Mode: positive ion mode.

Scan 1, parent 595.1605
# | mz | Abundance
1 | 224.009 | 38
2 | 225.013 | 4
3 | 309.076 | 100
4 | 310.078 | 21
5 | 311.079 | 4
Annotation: The ion is C32H28NaO10+. Likely class: Coumarins and derivatives. Estimated probability 0.97. tR 293 s.

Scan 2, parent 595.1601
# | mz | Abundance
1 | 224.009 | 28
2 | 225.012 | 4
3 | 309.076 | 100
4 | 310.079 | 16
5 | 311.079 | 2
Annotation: The ion is C32H28NaO10+. Likely class: Coumarins and derivatives. Estimated probability 0.97. tR 292 s.

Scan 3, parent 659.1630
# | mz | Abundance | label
1 | 97.031 | 3 | C5H5O2+
2 | 109.030 | 5 | C6H5O2+
3 | 127.040 | 11 | C6H7O3+
4 | 145.049 | 3 | C6H9O4+
5 | 179.033 | 17 | C9H7O4+
6 | 310.056 | 3 | 
7 | 338.041 | 11 | 
8 | 353.066 | 100 | C19H13O7+
9 | 354.070 | 22 | 
10 | 355.075 | 4 | 
Annotation: [M+H]+, C31H30O16, c1(OC2OC(COC(=O)CC(C)(O)CC(=O)O)C(O)C(O)C2O)cc2oc(=O)c(Oc3ccc4ccc(=O)oc4c3)cc2cc1OC, Rutarensin [level 2] No standard was run, so an isomer is possible. tR 249 s.

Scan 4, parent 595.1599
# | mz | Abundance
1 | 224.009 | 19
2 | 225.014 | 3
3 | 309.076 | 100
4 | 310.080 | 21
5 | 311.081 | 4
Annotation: The ion is C32H28NaO10+. Likely class: Coumarins and derivatives. Estimated probability 0.97. tR 291 s.

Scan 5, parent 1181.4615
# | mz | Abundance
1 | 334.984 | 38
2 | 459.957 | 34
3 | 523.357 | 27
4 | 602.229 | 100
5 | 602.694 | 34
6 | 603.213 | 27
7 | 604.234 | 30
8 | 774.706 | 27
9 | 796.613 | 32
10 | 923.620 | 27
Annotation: Not annotated. tR 257 s.

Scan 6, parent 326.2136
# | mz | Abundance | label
1 | 114.127 | 3 | 
2 | 132.140 | 3 | 
3 | 152.063 | 20 | 
4 | 153.065 | 3 | 
5 | 165.070 | 19 | C13H9+
6 | 166.075 | 11 | 
7 | 167.086 | 100 | C13H11+
8 | 168.089 | 11 | 
9 | 253.123 | 5 | C17H17O2+ (loss of C4H11N)
Annotation: The ion is C21H28NO2+. Estimated probability 1.00. tR 256 s.

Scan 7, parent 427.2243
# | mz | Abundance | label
1 | 145.132 | 12 | 
2 | 241.086 | 100 | C15H13O3+
3 | 242.088 | 9 | 
4 | 255.101 | 26 | 
5 | 282.113 | 27 | C17H16NO3+
6 | 283.096 | 26 | C17H15O4+
7 | 340.153 | 51 | C20H22NO4+ (loss of C4H9NO)
8 | 341.155 | 24 | 
9 | 342.147 | 10 | 
10 | 427.220 | 12 | precursor
Annotation: Level 3: C24H30N2O5 | [M+H]+ | N(CCCN1CCOCC1)C(=O)CCc1c(C)c2cc3c(C)coc3c(C)c2oc1=O or isomer Could also be Cc1oc2cc3oc(=O)c(CCC(=O)NCCCN4CCOCC4)c(C)c3cc2c1C. Compound class: Phenylpropanoids and polyketides / Coumarins and derivatives. tR 251 s.

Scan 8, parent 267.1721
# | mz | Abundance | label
1 | 98.984 | 100 | H4O4P+
2 | 173.021 | 11 | 
3 | 256.110 | 8 | 
4 | 259.003 | 10 | 
Annotation: The ion is C12H28O4P+. Likely class: Organic phosphoric acids and derivatives. Estimated probability 0.99. tR 350 s.
Possible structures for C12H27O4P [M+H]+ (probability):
0.30 Tributyl phosphate, CCCCOP(=O)(OCCCC)OCCCC
0.05 Triisobutyl phosphate, CC(C)COP(=O)(OCC(C)C)OCC(C)C
0.65 not listed

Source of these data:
Acquired on: maXis
Study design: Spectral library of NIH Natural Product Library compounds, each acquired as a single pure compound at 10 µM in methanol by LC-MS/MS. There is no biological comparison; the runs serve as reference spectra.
Material: natural product library compound MLS001047529
Run type: standard
Method: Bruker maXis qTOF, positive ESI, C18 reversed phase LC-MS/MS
Project: NIH Natural Products Library
MassIVE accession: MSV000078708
